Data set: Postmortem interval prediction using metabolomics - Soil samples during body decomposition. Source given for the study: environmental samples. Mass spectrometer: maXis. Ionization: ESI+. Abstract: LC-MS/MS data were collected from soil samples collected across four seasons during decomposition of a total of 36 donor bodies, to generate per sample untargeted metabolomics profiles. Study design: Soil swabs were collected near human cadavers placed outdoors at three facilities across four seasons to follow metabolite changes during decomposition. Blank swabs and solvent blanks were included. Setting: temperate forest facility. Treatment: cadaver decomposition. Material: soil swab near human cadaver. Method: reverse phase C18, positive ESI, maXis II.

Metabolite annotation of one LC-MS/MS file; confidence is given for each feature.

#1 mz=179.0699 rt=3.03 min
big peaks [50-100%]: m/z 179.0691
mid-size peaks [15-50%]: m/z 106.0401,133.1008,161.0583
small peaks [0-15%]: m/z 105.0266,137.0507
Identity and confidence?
Likely formula C10H10O3 ([M+H]+, ion C10H11O3+).
Peak formulas, by exact mass: 161.0583 = C10H9O2+; 179.0691 = precursor
Chance of each structure for C10H10O3 [M+H]+: 3-Methoxycinnamic acid, COc1cccc(C=CC(=O)O)c1, p=16%; 7,7-dimethyl-7aH-1-benzofuran-2,4-dione, CC1(C)C=CC(=O)C2=CC(=O)OC21, p=7%; not listed, p=77%

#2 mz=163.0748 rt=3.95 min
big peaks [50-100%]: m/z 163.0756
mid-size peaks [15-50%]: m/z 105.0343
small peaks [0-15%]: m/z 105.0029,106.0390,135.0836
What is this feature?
The ion is C10H11O2+. May be an in-source fragment.
Peak formulas, by exact mass: 105.0343 = C7H5O+; 163.0756 = precursor

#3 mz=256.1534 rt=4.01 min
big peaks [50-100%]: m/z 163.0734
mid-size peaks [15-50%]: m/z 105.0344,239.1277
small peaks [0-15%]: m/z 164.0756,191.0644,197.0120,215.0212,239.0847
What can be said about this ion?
Likely formula C13H18O4 ([M+NH4]+, ion C13H22NO4+). Class: Benzene and substituted derivatives.
Peak formulas, by exact mass: 105.0344 = C7H5O+; 163.0734 = C10H11O2+; 239.1277 = C13H19O4+
Chance of each structure for C13H18O4 [M+NH4]+: 1-(2-hydroxypropoxy)propan-2-yl benzoate, CC(O)COCC(C)OC(=O)c1ccccc1, p=28%; 1-(1-hydroxypropan-2-yloxy)propan-2-yl benzoate, CC(CO)OCC(C)OC(=O)c1ccccc1, p=9%; 2-(2-hydroxypropoxy)propyl benzoate, CC(O)COC(C)COC(=O)c1ccccc1, p=7%; 2-(1-hydroxypropan-2-yloxy)propyl benzoate, CC(CO)OC(C)COC(=O)c1ccccc1, p=3%; not listed, p=53%

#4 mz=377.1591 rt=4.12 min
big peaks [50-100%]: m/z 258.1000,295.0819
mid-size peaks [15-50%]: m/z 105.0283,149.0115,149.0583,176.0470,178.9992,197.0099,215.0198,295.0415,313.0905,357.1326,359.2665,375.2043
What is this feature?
Unknown.

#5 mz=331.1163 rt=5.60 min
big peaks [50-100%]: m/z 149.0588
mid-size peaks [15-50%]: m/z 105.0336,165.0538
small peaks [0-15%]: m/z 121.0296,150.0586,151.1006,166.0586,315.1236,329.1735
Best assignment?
Likely formula C18H18O6 ([M+H]+, ion C18H19O6+). Class: Benzene and substituted derivatives.
Peak formulas, by exact mass: 105.0336 = C7H5O+; 121.0296 = C7H5O2+; 149.0588 = C9H9O2+; 165.0538 = C9H9O3+
Chance of each structure for C18H18O6 [M+H]+: O=C(OCCOCCOC(=O)c1ccc(O)cc1)c1ccccc1 (in silico), p=17%; O=C(OCCOCCOC(=O)c1ccccc1O)c1ccccc1 (in silico), p=6%; not listed, p=77%
